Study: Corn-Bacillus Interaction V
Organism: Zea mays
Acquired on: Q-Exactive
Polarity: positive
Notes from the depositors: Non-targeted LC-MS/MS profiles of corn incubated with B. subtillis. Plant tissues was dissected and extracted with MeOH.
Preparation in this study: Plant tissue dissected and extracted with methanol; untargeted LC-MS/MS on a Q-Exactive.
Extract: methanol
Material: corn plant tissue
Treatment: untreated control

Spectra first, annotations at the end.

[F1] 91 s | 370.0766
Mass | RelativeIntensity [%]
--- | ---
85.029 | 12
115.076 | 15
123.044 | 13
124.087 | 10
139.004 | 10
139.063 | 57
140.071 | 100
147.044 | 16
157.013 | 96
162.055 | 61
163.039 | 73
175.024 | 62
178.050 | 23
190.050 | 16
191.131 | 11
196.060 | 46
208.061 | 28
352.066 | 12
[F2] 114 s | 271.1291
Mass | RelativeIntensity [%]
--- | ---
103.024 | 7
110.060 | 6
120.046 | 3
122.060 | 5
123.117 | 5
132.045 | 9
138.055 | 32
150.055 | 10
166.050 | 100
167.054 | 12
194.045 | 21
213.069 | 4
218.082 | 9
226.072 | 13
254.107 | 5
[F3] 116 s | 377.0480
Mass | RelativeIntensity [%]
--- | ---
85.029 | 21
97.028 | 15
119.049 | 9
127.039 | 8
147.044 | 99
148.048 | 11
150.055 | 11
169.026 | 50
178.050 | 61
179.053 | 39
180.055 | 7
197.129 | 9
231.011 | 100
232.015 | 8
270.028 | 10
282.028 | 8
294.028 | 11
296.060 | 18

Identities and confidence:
F1 (370.0766): Ion C15H16NO10+, likely [M+H]+ of C15H15NO10; structure open. (p = 0.75).
Peaks:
- 85.029 C4H5O2+
- 115.076 C6H11O2+
- 123.044 C7H7O2+
- 139.063 C7H9NO2+•
- 140.071 C7H10NO2+
- 147.044 C9H7O2+
- 157.013 C6H5O5+
- 162.055 C9H8NO2+
- 163.039 C9H7O3+
- 175.024 C6H7O6+
- 178.050 C9H8NO3+
- 190.050 C10H8NO3+
- 196.060 C9H10NO4+
- 208.061 C10H10NO4+
- 352.066 C15H14NO9+ loss of H2O
F2 (271.1291): Ion formula probably C12H19N2O5+.
Peaks:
- 110.060 C6H8NO+
- 122.060 C7H8NO+
- 123.117 C9H15+
- 132.045 C8H6NO+
- 138.055 C7H8NO2+
- 150.055 C8H8NO2+
- 166.050 C8H8NO3+
- 194.045 C9H8NO4+ loss of C3H11NO
- 218.082 C12H12NO3+ loss of 2 H2O + NH3
- 226.072 C10H12NO5+ loss of C2H7N
Chance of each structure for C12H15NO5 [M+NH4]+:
- CCOC1Oc2cc(OC)ccc2N(OC)C1=O (in silico) (11%)
- other (89%)
F3 (377.0480): Ion C15H14NaO10+, likely [M+Na]+ of C15H14O10; structure open. (p = 1.00).
Peaks:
- 85.029 C4H5O2+
- 97.028 C5H5O2+
- 119.049 C8H7O+
- 127.039 C6H7O3+
- 147.044 C9H7O2+
- 169.026 C9H6NaO2+
- 231.011 C6H8NaO8+
Chance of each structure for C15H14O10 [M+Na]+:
- O=C(O)CC(O)(C(=O)O)C(OC(=O)C=Cc1ccc(O)cc1)C(=O)O (44%)
- other (56%)
